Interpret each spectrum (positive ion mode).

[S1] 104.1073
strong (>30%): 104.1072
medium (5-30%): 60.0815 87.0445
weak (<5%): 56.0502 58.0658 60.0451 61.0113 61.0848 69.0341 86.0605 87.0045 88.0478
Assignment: Ion formula C5H14NO+; adduct and structure open. Likely class: Organonitrogen compounds. Possibly formed in the source. Confidence 0.95. Eluted at 0.3 min.
Peak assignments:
- m/z 104.1072 C5H14NO+ (precursor)
- m/z 60.0815 C3H10N+ (loss of C2H4O)
- m/z 60.0451 C2H6NO+ (loss of C3H8)
- m/z 58.0658 C3H8N+ (loss of C2H6O)
- m/z 56.0502 C3H6N+ (loss of C2H8O)

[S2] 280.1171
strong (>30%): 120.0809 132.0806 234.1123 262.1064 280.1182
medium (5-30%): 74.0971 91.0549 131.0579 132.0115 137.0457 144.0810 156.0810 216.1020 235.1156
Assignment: Ion formula C14H18NO5+; adduct and structure open. Likely class: Carboxylic acids and derivatives. Confidence 0.99. Eluted at 0.5 min.
Possible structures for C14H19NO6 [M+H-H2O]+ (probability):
- 0.27 O=C(O)C(Cc1ccccc1)NCC(=O)C(O)C(O)CO
- 0.11 O=C(O)C(Cc1ccccc1)NCC1(O)OCC(O)C1O
- 0.62 other
Peak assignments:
- m/z 280.1182 C14H18NO5+ (precursor)
- m/z 234.1123 C13H16NO3+ (loss of CH2O2)
- m/z 216.1020 C13H14NO2+ (loss of CH2O2 + H2O)
- m/z 156.0810 C11H10N+
- m/z 144.0810 C10H10N+
- m/z 132.0806 C9H10N+
- m/z 120.0809 C8H10N+
- m/z 91.0549 C7H7+
- m/z 74.0971 C4H12N+

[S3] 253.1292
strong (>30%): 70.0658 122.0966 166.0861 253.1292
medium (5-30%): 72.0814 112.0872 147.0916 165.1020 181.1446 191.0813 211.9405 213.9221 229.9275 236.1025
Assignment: Ion formula C11H17N4O3+; adduct and structure open. Confidence 0.92. Eluted at 0.7 min.
Peak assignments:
- m/z 253.1292 C11H17N4O3+ (precursor)
- m/z 236.1025 C11H14N3O3+ (loss of NH3)
- m/z 191.0813 C10H11N2O2+ (loss of CH6N2O)
- m/z 181.1446 C9H17N4+ (loss of C2O3)
- m/z 166.0861 C9H12NO2+ (loss of C2H5N3O)
- m/z 165.1020 C9H13N2O+ (loss of C2H4N2O2)
- m/z 147.0916 C9H11N2+
- m/z 122.0966 C8H12N+
- m/z 112.0872 C5H10N3+
- m/z 72.0814 C4H10N+
- m/z 70.0658 C4H8N+

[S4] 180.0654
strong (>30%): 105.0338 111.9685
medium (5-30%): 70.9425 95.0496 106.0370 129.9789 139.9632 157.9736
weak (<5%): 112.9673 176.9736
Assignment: Ion formula C9H10NO3+; adduct and structure open. Likely class: Benzene and substituted derivatives. Confidence 1.00. Eluted at 1.8 min.
Peak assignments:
- m/z 105.0338 C7H5O+ (loss of C2H5NO2)
- m/z 95.0496 C6H7O+ (loss of C3H3NO2)

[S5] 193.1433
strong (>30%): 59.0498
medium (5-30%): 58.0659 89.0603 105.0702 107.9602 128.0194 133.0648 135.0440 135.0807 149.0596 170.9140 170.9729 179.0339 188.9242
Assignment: Ion C9H21O4+, likely [M+H]+ of C9H20O4; structure open. Likely class: Organooxygen compounds. Confidence 0.90. Eluted at 2.2 min.
Peak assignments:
- m/z 105.0702 C8H9+ (loss of CH12O4)
- m/z 89.0603 C4H9O2+
- m/z 59.0498 C3H7O+

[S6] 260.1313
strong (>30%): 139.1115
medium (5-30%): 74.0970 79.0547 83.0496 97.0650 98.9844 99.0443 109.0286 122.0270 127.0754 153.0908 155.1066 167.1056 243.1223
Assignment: Ion C12H22NO3S+, likely [M+H]+ of C12H21NO3S; structure open. Likely class: Carboxylic acids and derivatives. Confidence 0.78. Eluted at 2.5 min.
Peak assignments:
- m/z 155.1066 C9H15O2+
- m/z 153.0908 C9H13O2+
- m/z 139.1115 C9H15O+
- m/z 127.0754 C7H11O2+
- m/z 122.0270 C3H8NO2S+
- m/z 109.0286 C6H5O2+
- m/z 99.0443 C5H7O2+
- m/z 97.0650 C6H9O+
- m/z 83.0496 C5H7O+
- m/z 79.0547 C6H7+
- m/z 74.0970 C4H12N+

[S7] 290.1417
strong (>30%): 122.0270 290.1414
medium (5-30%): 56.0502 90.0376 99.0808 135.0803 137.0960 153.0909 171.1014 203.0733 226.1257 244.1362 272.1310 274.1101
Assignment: Ion formula C13H24NO4S+; adduct and structure open. Likely class: Carboxylic acids and derivatives. Confidence 0.99. Eluted at 2.7 min.
Peak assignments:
- m/z 290.1414 C13H24NO4S+ (precursor)
- m/z 274.1101 C12H20NO4S+ (loss of CH4)
- m/z 272.1310 C13H22NO3S+ (loss of H2O)
- m/z 244.1362 C12H22NO2S+ (loss of CH2O2)
- m/z 226.1257 C12H20NOS+ (loss of CH2O2 + H2O)
- m/z 203.0733 C9H15O3S+ (loss of C4H9NO)
- m/z 171.1014 C9H15O3+
- m/z 153.0909 C9H13O2+
- m/z 137.0960 C9H13O+
- m/z 135.0803 C9H11O+
- m/z 122.0270 C3H8NO2S+
- m/z 99.0808 C6H11O+
- m/z 90.0376 C3H8NS+
- m/z 56.0502 C3H6N+

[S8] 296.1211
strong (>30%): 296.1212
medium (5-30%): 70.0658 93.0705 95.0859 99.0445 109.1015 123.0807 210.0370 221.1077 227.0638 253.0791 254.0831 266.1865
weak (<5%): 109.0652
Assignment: Best structure, with high confidence: c1ccc2c(c1)N=C(N1CCNCC1)c1ccccc1S2 (C17H17N3S, [M+H]+). Likely class: Benzothiazepines. Confidence 1.00. Eluted at 3.1 min.
Possible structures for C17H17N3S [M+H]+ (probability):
- 1.00 c1ccc2c(c1)N=C(N1CCNCC1)c1ccccc1S2
- 0.00 other
Peak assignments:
- m/z 296.1212 C17H18N3S+ (precursor)
- m/z 253.0791 C15H13N2S+ (loss of C2H5N)
- m/z 227.0638 C13H11N2S+ (loss of C4H7N)
- m/z 221.1077 C15H13N2+ (loss of C2H5NS)
- m/z 210.0370 C13H8NS+ (loss of C4H10N2)
- m/z 109.1015 C8H13+
- m/z 95.0859 C7H11+
- m/z 93.0705 C7H9+
- m/z 70.0658 C4H8N+

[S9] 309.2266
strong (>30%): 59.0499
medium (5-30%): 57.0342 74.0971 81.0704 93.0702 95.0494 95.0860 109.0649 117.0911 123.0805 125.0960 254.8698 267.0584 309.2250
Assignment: Ion C15H33O6+, likely [M+H]+ of C15H32O6; structure open. Likely class: Organooxygen compounds. Confidence 0.98. Eluted at 3.1 min.
Possible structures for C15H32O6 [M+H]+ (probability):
- 0.18 PPG (5), CC(O)COC(C)COC(C)COC(C)COC(C)CO
- 0.03 CC(O)COCC(C)OC(C)COCC(C)OC(C)CO
- 0.79 other
Peak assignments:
- m/z 309.2250 C15H33O6+ (precursor)
- m/z 125.0960 C8H13O+
- m/z 123.0805 C8H11O+
- m/z 117.0911 C6H13O2+
- m/z 109.0649 C7H9O+
- m/z 95.0860 C7H11+
- m/z 95.0494 C6H7O+
- m/z 93.0702 C7H9+
- m/z 81.0704 C6H9+
- m/z 59.0499 C3H7O+
- m/z 57.0342 C3H5O+

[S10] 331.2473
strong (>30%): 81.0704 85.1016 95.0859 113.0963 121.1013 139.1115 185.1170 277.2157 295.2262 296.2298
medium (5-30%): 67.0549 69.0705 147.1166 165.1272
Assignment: Ion C18H35O5+, likely [M+H]+ of C18H34O5; structure open. Confidence 0.96. Eluted at 4.4 min.
Peak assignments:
- m/z 295.2262 C18H31O3+ (loss of 2 H2O)
- m/z 277.2157 C18H29O2+ (loss of 3 H2O)
- m/z 185.1170 C10H17O3+
- m/z 165.1272 C11H17O+
- m/z 147.1166 C11H15+
- m/z 139.1115 C9H15O+
- m/z 121.1013 C9H13+
- m/z 113.0963 C7H13O+
- m/z 95.0859 C7H11+
- m/z 85.1016 C6H13+
- m/z 81.0704 C6H9+
- m/z 69.0705 C5H9+
- m/z 67.0549 C5H7+

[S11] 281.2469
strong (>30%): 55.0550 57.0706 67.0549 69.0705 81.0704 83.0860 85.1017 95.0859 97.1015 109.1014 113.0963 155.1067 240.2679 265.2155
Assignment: Ion formula C18H33O2+; adduct and structure open. Likely class: Fatty Acyls. Confidence 1.00. Eluted at 5.0 min.
Peak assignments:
- m/z 155.1067 C9H15O2+
- m/z 113.0963 C7H13O+
- m/z 109.1014 C8H13+
- m/z 97.1015 C7H13+
- m/z 95.0859 C7H11+
- m/z 85.1017 C6H13+
- m/z 83.0860 C6H11+
- m/z 81.0704 C6H9+
- m/z 69.0705 C5H9+
- m/z 67.0549 C5H7+
- m/z 57.0706 C4H9+
- m/z 55.0550 C4H7+

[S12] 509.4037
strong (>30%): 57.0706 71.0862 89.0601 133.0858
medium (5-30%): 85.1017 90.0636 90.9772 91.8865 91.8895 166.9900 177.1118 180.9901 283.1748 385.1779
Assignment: Ion C27H57O8+, likely [M+H]+ of C27H56O8; structure open. Likely class: Organooxygen compounds. Confidence 0.94. Eluted at 6.1 min.
Possible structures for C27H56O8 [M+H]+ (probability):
- 0.30 CCCCCCCCCCCCCOCCOCCOCCOCCOCCOCCOCCO
- 0.10 CC(C)CCCCCCCCCCOCCOCCOCCOCCOCCOCCOCCO
- 0.60 other
Peak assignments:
- m/z 283.1748 C12H27O7+
- m/z 85.1017 C6H13+
- m/z 71.0862 C5H11+
- m/z 57.0706 C4H9+

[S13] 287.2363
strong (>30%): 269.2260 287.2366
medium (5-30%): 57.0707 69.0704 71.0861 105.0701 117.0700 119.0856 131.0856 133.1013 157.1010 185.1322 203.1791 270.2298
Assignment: Ion formula C20H31O+; adduct and structure open. Likely class: Fatty Acyls. Confidence 1.00. Eluted at 6.6 min.
Peak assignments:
- m/z 287.2366 C20H31O+ (precursor)
- m/z 269.2260 C20H29+ (loss of H2O)
- m/z 203.1791 C15H23+ (loss of C5H8O)
- m/z 185.1322 C14H17+
- m/z 157.1010 C12H13+
- m/z 133.1013 C10H13+
- m/z 131.0856 C10H11+
- m/z 119.0856 C9H11+
- m/z 117.0700 C9H9+
- m/z 105.0701 C8H9+
- m/z 71.0861 C5H11+
- m/z 69.0704 C5H9+
- m/z 57.0707 C4H9+

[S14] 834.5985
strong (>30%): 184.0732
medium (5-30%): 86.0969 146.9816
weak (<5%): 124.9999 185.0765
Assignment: [M+H]+ of PC 40:6, C48H84NO8P. Confidence 0.96. Eluted at 6.9 min.
Peak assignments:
- m/z 184.0732 C5H15NO4P+
- m/z 124.9999 C2H6O4P+
- m/z 86.0969 C5H12N+

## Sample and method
Sample origin: Homo sapiens
Instrument: Q Exactive
Study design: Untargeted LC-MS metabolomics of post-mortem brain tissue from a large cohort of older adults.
This injection: material: brain tissue
Project: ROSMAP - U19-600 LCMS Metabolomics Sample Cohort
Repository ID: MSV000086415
